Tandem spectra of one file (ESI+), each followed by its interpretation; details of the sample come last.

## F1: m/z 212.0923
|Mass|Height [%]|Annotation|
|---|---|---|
|81.0334|100|C5H5O+ loss of C5H9NO3|
|98.0600|44|C5H8NO+ loss of C5H6O3|
|110.0600|32|C6H8NO+ loss of C4H6O3|
|70.0651|25|C4H8N+ loss of C6H6O4|
|69.0333|22|C4H5O+ loss of C6H9NO3|
|212.0927|16|C10H14NO4+ (precursor)|
|112.0756|13|C6H10NO+ loss of C4H4O3|
|96.0442|12|C5H6NO+ loss of C5H8O3|
|80.0492|11|C5H6N+ loss of C5H8O4|
|116.9721|10||
|94.0650|9|C6H8N+ loss of C4H6O4|
|68.0493|8|C4H6N+ loss of C6H8O4|
|88.9522|8||
|85.0284|8|C4H5O2+ loss of C6H9NO2|
|53.0385|8|C4H5+ loss of C6H9NO4|
|154.0862|7|C8H12NO2+ loss of C2H2O2|
|82.0650|7|C5H8N+ loss of C5H6O4|
|166.0866|7|C9H12NO2+ loss of CH2O2|
Interpretation: The ion is C10H14NO4+. (p = 0.99). Retention time: 37 s.

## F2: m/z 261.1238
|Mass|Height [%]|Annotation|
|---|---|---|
|120.0808|100|C8H10N+ loss of C6H7NO3|
|70.0651|64|C4H8N+ loss of C10H9NO3|
|136.0759|51|C8H10NO+ loss of C6H7NO2|
|86.0600|34|C4H8NO+ loss of C10H9NO2|
|107.0491|31|C7H7O+ loss of C7H10N2O2|
|68.0494|20|C4H6N+ loss of C10H11NO3|
|114.0549|16|C5H8NO2+ loss of C9H9NO|
|98.0602|14|C5H8NO+ loss of C9H9NO2|
|261.1253|8|C14H17N2O3+ (precursor)|
|155.0816|6|C7H11N2O2+ loss of C7H6O|
|119.0491|5|C8H7O+ loss of C6H10N2O2|
|170.0963|5|C12H12N+ loss of C2H5NO3|
|170.0697|4||
|149.0232|4|C8H5O3+ loss of C6H12N2|
|154.0726|4||
Interpretation: The ion is C14H17N2O3+. Likely class: Carboxylic acids and derivatives. (p = 1.00). Retention time: 37 s.

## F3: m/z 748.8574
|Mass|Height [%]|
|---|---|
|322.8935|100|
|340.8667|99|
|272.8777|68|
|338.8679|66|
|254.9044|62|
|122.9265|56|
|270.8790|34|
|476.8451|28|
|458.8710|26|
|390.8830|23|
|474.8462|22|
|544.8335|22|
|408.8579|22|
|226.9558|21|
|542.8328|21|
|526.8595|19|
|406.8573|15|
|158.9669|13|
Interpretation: Unknown. Retention time: 46 s.

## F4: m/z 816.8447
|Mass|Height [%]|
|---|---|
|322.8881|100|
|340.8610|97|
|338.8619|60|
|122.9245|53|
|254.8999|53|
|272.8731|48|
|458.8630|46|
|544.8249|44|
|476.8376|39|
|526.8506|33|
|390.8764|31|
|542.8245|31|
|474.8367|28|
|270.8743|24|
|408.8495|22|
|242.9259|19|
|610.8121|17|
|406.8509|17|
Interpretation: Unknown. Retention time: 46 s.

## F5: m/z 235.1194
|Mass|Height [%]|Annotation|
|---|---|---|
|110.0713|100|C5H8N3+ loss of C6H7NO2|
|70.0651|38|C4H8N+ loss of C7H7N3O2|
|235.1196|28|C11H15N4O2+ (precursor)|
|82.0526|12||
|162.1028|11|C9H12N3+ loss of C2H3NO2|
|83.0604|4|C4H7N2+ loss of C7H8N2O2|
Interpretation: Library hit: Cyclo(his-pro); C11H14N4O2; [M+H]+; O=C1NC(Cc2cnc[nH]2)C(=O)N2CCCC12. Retention time: 54 s.

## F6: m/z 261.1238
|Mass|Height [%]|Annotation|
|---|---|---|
|120.0808|100|C8H10N+ loss of C6H7NO3|
|70.0650|60|C4H8N+ loss of C10H9NO3|
|136.0759|43|C8H10NO+ loss of C6H7NO2|
|86.0599|36|C4H8NO+ loss of C10H9NO2|
|107.0491|25|C7H7O+ loss of C7H10N2O2|
|68.0493|23|C4H6N+ loss of C10H11NO3|
|114.0552|15|C5H8NO2+ loss of C9H9NO|
|98.0599|14|C5H8NO+ loss of C9H9NO2|
|261.1276|7||
|155.0817|7|C7H11N2O2+ loss of C7H6O|
|113.0712|5|C5H9N2O+ loss of C9H8O2|
|154.0736|5||
|170.0690|5||
|91.0543|4|C7H7+ loss of C7H10N2O3|
|119.0490|4|C8H7O+ loss of C6H10N2O2|
Interpretation: Likely formula C14H16N2O3 ([M+H]+, ion C14H17N2O3+). Likely class: Carboxylic acids and derivatives. (p = 0.94). Retention time: 58 s.
Candidates for C14H16N2O3 [M+H]+, with the chance of each: cyclo(Phe-4-Hyp), O=C1C(Cc2ccccc2)N=C(O)C2CC(O)CN12, p=0.30; cyclo(tyrosyl-prolyl), O=C1NC(Cc2ccc(O)cc2)C(=O)N2CCCC12, p=0.27; cyclo(-L-Phe-D-6-Hyp), O=C1C(Cc2ccccc2)N=C(O)C2(O)CCCN12, p=0.09; O=C1NC(Cc2ccccc2)C(=O)N2CCC(O)C12, p=0.03; not listed, p=0.31

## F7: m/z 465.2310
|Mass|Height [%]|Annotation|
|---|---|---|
|72.0807|100|C4H10N+|
|89.1072|44|C4H13N2+|
|465.2302|26|C17H33N6O9+ (precursor)|
|86.0599|24|C4H8NO+|
|113.0709|22|C5H9N2O+|
|247.1767|18|C10H23N4O3+|
|191.0663|13|C6H11N2O5+|
|334.2088|12|C13H28N5O5+ loss of C4H5NO4|
|131.0815|10|C5H11N2O2+|
|173.0558|8|C6H9N2O4+|
|201.0507|8|C7H9N2O5+|
|68.0494|7|C4H6N+|
|219.0613|6|C7H11N2O6+|
|200.1393|5|C9H18N3O2+|
|114.0548|5|C5H8NO2+|
|229.1663|4|C10H21N4O2+|
|359.1199|4||
Interpretation: Likely formula C17H32N6O9 ([M+H]+, ion C17H33N6O9+). (p = 0.96). Retention time: 61 s.
Candidates for C17H32N6O9 [M+H]+, with the chance of each: NCCCCNC(=O)C(CCCN(O)C=O)NC(=O)C(CO)NC(=O)C(N)C(O)C(=O)O (in silico), p=0.17; not listed, p=0.83

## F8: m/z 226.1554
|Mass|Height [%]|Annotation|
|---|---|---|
|125.0706|100|C6H9N2O+ loss of C5H11NO|
|70.0648|81|C4H8N+ loss of C7H12N2O2|
|209.1286|72|C11H17N2O2+ loss of NH3|
|84.0805|61|C5H10N+ loss of C6H10N2O2|
|226.1557|15|C11H20N3O2+ (precursor)|
|154.0736|12|C7H10N2O2+•|
|181.1335|10|C10H17N2O+ loss of CH3NO|
|112.0753|6|C6H10NO+ loss of C5H10N2O|
|136.0754|5|C8H10NO+ loss of C3H10N2O|
|98.0597|5|C5H8NO+ loss of C6H12N2O|
Interpretation: Likely formula C11H19N3O2 ([M+H]+, ion C11H20N3O2+). (p = 0.82). Retention time: 71 s.
Candidates for C11H19N3O2 [M+H]+, with the chance of each: NCCCCC1NC(=O)C2CCCN2C1=O, p=0.30; not listed, p=0.70

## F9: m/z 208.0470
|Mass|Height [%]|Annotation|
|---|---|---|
|180.0517|100|C6H6N5O2+ loss of CO|
|164.0567|87|C6H6N5O+ loss of CO2|
|208.0468|62|C7H6N5O3+ (precursor)|
|122.0347|47|C5H4N3O+ loss of C2H2N2O2|
|137.0456|42|C5H5N4O+ loss of C2HNO2|
|107.0350|31|C4H3N4+ loss of C3H3NO3|
|165.0408|26|C6H5N4O2+ loss of HNCO|
|150.0549|25||
|134.0461|24|C5H4N5+ loss of C2H2O3|
|181.0358|18|C6H5N4O3+ loss of HCN|
|67.0289|18|C3H3N2+ loss of C4H3N3O3|
|162.0410|18|C6H4N5O+ loss of CH2O2|
|80.0240|16|C3H2N3+ loss of C4H4N2O3|
|166.0865|15||
|121.0506|15|C5H5N4+ loss of C2HNO3|
|92.0241|15|C4H2N3+ loss of C3H4N2O3|
|119.0350|15|C5H3N4+ loss of C2H3NO3|
|55.9342|14||
Interpretation: Likely formula C7H5N5O3 ([M+H]+, ion C7H6N5O3+). (p = 0.98). Retention time: 72 s.
Candidates for C7H5N5O3 [M+H]+, with the chance of each: Pterin-6-carboxylic acid, N=c1nc(O)c2nc(C(=O)O)cnc2[nH]1, p=0.23; not listed, p=0.77

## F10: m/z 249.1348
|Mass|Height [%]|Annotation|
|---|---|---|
|249.1351|100|C12H17N4O2+ (precursor)|
|219.1247|53|C11H15N4O+ loss of CH2O|
|174.1030|31|C10H12N3+ loss of C2H5NO2|
|81.0448|11|C4H5N2+ loss of C8H12N2O2|
|176.0823|10|C9H10N3O+ loss of C3H7NO|
|178.0979|9|C9H12N3O+ loss of C3H5NO|
|148.0872|8|C8H10N3+ loss of C4H7NO2|
|123.0792|8|C6H9N3+•|
|122.0714|7|C6H8N3+ loss of C6H9NO2|
|186.1030|7|C11H12N3+ loss of CH5NO2|
|134.0715|7|C7H8N3+ loss of C5H9NO2|
|137.0824|7|C6H9N4+ loss of C6H8O2|
|190.1216|7|C10H14N4+•|
|204.1136|6|C11H14N3O+ loss of CH3NO|
|189.1139|6|C10H13N4+ loss of C2H4O2|
|203.1296|5|C11H15N4+ loss of CH2O2|
|149.0950|4||
|85.0649|4|C5H9O+ loss of C7H8N4O|
Interpretation: Best ion formula, uncertain: C12H17N4O2+. (p = 0.79). Retention time: 76 s.

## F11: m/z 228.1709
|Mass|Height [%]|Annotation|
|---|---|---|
|84.0807|100|C5H10N+ loss of C6H12N2O2|
|127.0866|85|C6H11N2O+ loss of C5H11NO|
|72.0806|77|C4H10N+ loss of C7H12N2O2|
|99.0916|73|C5H11N2+ loss of C6H11NO2|
|211.1445|63|C11H19N2O2+ loss of NH3|
|112.0756|36|C6H10NO+ loss of C5H12N2O|
|85.0395|35|C3H5N2O+ loss of C8H17NO|
|183.1496|34|C10H19N2O+ loss of CH3NO|
|70.0651|30|C4H8N+ loss of C7H14N2O2|
|86.0962|29|C5H12N+ loss of C6H10N2O2|
|82.0651|29|C5H8N+ loss of C6H14N2O2|
|138.1277|21|C9H16N+ loss of C2H6N2O2|
|55.0542|18|C4H7+ loss of C7H15N3O2|
|228.1720|17|C11H22N3O2+ (precursor)|
|122.0712|15|C6H8N3+ loss of C5H14O2|
|67.0541|14|C5H7+ loss of C6H15N3O2|
|55.9343|14||
|123.0746|13||
Interpretation: The ion is C11H22N3O2+. (p = 0.97). Retention time: 78 s.

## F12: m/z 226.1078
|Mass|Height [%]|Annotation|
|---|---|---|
|166.0865|100|C9H12NO2+ loss of C2H4O2|
|168.0657|52|C8H10NO3+ loss of C3H6O|
|150.0551|38|C8H8NO2+ loss of C3H8O2|
|208.0972|31|C11H14NO3+ loss of H2O|
|148.0759|19|C9H10NO+ loss of C2H6O3|
|137.0836|10|C8H11NO+•|
|122.0601|9|C7H8NO+ loss of C4H8O3|
|94.0652|6|C6H8N+ loss of C5H8O4|
|147.0680|6||
|123.0680|5||
Interpretation: Likely formula C11H15NO4 ([M+H]+, ion C11H16NO4+). (p = 0.98). Retention time: 82 s.
Candidates for C11H15NO4 [M+H]+, with the chance of each: CCC1OCc2c(CO)cnc(CO)c2O1, p=0.17; CC(=O)CC(O)c1c(CO)cnc(C)c1O (in silico), p=0.11; CC1(C)OCc2c(CO)cnc(CO)c2O1, p=0.03; not listed, p=0.69

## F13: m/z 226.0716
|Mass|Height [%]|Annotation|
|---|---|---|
|150.0550|100|C8H8NO2+ loss of C2H4O3|
|122.0601|34|C7H8NO+ loss of C3H4O4|
|94.0652|23|C6H8N+ loss of C4H4O5|
|166.0864|22||
|168.0656|12|C8H10NO3+ loss of C2H2O2|
|67.0543|10|C5H7+ loss of C5H5NO5|
|208.0970|7||
|148.0758|4|C9H10NO+ loss of CH2O4|
Interpretation: Likely formula C10H11NO5 ([M+H]+, ion C10H12NO5+). (p = 0.96). Retention time: 83 s.

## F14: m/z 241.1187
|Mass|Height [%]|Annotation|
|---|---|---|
|152.0706|100|C8H10NO2+ loss of C3H7NO2|
|134.0600|48|C8H8NO+ loss of C3H9NO3|
|140.0706|11|C7H10NO2+ loss of C4H7NO2|
|241.1184|8|C11H17N2O4+ (precursor)|
|151.0866|5|C8H11N2O+ loss of C3H6O3|
|124.0757|4|C7H10NO+ loss of C4H7NO3|
Interpretation: Likely formula C11H16N2O4 ([M+H]+, ion C11H17N2O4+). Likely class: Pyridines and derivatives. (p = 0.97). Retention time: 88 s.
Candidates for C11H16N2O4 [M+H]+, with the chance of each: Cc1ncc(CO)c(CNC(C)C(=O)O)c1O, p=0.42; Cc1ncc(CO)c(CNC(=O)C(C)O)c1O (in silico), p=0.04; not listed, p=0.54

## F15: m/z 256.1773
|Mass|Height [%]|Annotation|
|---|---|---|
|197.1285|100|C10H17N2O2+ loss of CH5N3|
|169.1337|59|C9H17N2O+ loss of C2H5N3O|
|98.0601|39|C5H8NO+ loss of C6H14N4O|
|256.1769|24|C11H22N5O2+ (precursor)|
|152.1070|13|C9H14NO+ loss of C2H8N4O|
|154.0434|11||
|60.0557|11||
|72.0807|10|C4H10N+ loss of C7H12N4O2|
|70.0652|8|C4H8N+ loss of C7H14N4O2|
|127.0866|8|C6H11N2O+ loss of C5H11N3O|
|124.1121|8|C8H14N+ loss of C3H8N4O2|
|123.0790|6||
|239.1504|5|C11H19N4O2+ loss of NH3|
|99.0916|5|C5H11N2+ loss of C6H11N3O2|
|71.0492|5|C4H7O+ loss of C7H15N5O|
|122.0712|4|C6H8N3+ loss of C5H14N2O2|
Interpretation: Likely formula C11H21N5O2 ([M+H]+, ion C11H22N5O2+). (p = 0.98). Retention time: 89 s.
Candidates for C11H21N5O2 [M+H]+, with the chance of each: CC(C)C1NC(=O)C(CCCNC(=N)N)NC1=O (in silico), p=0.20; not listed, p=0.80

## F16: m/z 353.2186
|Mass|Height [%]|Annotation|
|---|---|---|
|84.0805|100|C5H10N+|
|72.0805|50|C4H10N+|
|217.2025|36|C10H25N4O+ loss of C7H4O3|
|89.1070|16|C4H13N2+|
|129.1020|13|C6H13N2O+|
|353.2188|10|C17H29N4O4+ (precursor)|
|200.1758|9|C10H22N3O+ loss of C7H7NO3|
|137.0231|8|C7H5O3+|
|220.0973|5|C12H14NO3+ loss of C5H15N3O|
Interpretation: Likely formula C17H28N4O4 ([M+H]+, ion C17H29N4O4+). (p = 0.99). Retention time: 93 s.
Candidates for C17H28N4O4 [M+H]+, with the chance of each: NCCCCNC(=O)C(N)CCCCNC(=O)c1cccc(O)c1O (in silico), p=0.13; not listed, p=0.87

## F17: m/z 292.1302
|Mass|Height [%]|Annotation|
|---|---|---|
|136.0757|100|C8H10NO+ loss of C6H8N2O3|
|107.0490|54|C7H7O+ loss of C7H11N3O3|
|84.0443|28|C4H6NO+|
|247.1085|13|C13H15N2O3+ loss of CH3NO|
|197.9978|11||
|202.0865|5|C12H12NO2+ loss of C2H6N2O2|
|119.0490|4|C8H7O+ loss of C6H11N3O3|
Interpretation: The ion is C14H18N3O4+. (p = 1.00). Retention time: 94 s.
Candidates for C14H17N3O4 [M+H]+, with the chance of each: NC(=O)CCC1NC(=O)C(Cc2ccc(O)cc2)NC1=O (in silico), p=0.12; not listed, p=0.88

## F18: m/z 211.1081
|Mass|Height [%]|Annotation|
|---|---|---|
|133.0761|100|C8H9N2+ loss of C2H6O3|
|179.0816|56|C9H11N2O2+ loss of CH4O|
|70.0651|50|C4H8N+ loss of C6H7NO3|
|165.1024|37|C9H13N2O+ loss of CH2O2|
|211.1078|31|C10H15N2O3+ (precursor)|
|86.0964|20|C5H12N+ loss of C5H3NO3|
|151.0866|14|C8H11N2O+ loss of C2H4O2|
|148.0757|12|C9H10NO+ loss of CH5NO2|
|137.0835|11|C8H11NO+•|
|98.0600|9|C5H8NO+ loss of C5H7NO2|
|122.0602|8|C7H8NO+ loss of C3H7NO2|
|133.0523|7||
|138.0911|7|C8H12NO+ loss of C2H3NO2|
|150.0788|6||
|180.0892|5||
|138.1280|5||
|135.0553|4|C7H7N2O+ loss of C3H8O2|
Interpretation: Likely formula C10H14N2O3 ([M+H]+, ion C10H15N2O3+). Likely class: Carboxylic acids and derivatives. (p = 0.85). Retention time: 96 s.

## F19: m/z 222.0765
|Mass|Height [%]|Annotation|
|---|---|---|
|222.0761|100|C11H12NO4+ (precursor)|
|204.0655|79|C11H10NO3+ loss of H2O|
|134.0600|47|C8H8NO+ loss of C3H4O3|
|106.0651|39|C7H8N+ loss of C4H4O4|
|144.0388|31||
|79.0542|31|C6H7+ loss of C5H5NO4|
|107.0729|22|C7H9N+•|
|160.0757|21|C10H10NO+ loss of CH2O3|
|172.0338|21||
|117.0572|12|C8H7N+•|
|176.0706|10|C10H10NO2+ loss of CH2O2|
|96.0807|9||
|135.0679|8|C8H9NO+•|
|124.0757|8|C7H10NO+ loss of C4H2O3|
|150.0550|7|C8H8NO2+ loss of C3H4O2|
|148.0757|7|C9H10NO+ loss of C2H2O3|
|132.0808|6|C9H10N+ loss of C2H2O4|
|131.0730|6||
Interpretation: Likely formula C11H11NO4 ([M+H]+, ion C11H12NO4+). (p = 0.70). Retention time: 99 s.

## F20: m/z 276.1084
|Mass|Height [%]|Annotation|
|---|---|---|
|138.0549|100|C7H8NO2+ loss of C4H10O5|
|126.0549|20|C6H8NO2+ loss of C5H10O5|
|144.0656|19|C6H10NO3+ loss of C5H8O4|
|96.0442|15|C5H6NO+ loss of C6H12O6|
|84.0442|14|C4H6NO+ loss of C7H12O6|
|98.0598|14|C5H8NO+ loss of C6H10O6|
|205.0500|11|C11H9O4+ loss of H9NO3|
|123.0677|10|C7H9NO+•|
|97.0283|5|C5H5O2+ loss of C6H13NO5|
|123.0789|4||
|124.0866|4||
|109.0285|4|C6H5O2+ loss of C5H13NO5|
|81.0333|4|C5H5O+ loss of C6H13NO6|
Interpretation: The ion is C11H18NO7+. (p = 1.00). Retention time: 106 s.

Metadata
Species: Burkholderia
Instrument: Orbitrap ID-X
Medium: M9
Extract: butanol
Method: Orbitrap ID-X LC-MS/MS
Study: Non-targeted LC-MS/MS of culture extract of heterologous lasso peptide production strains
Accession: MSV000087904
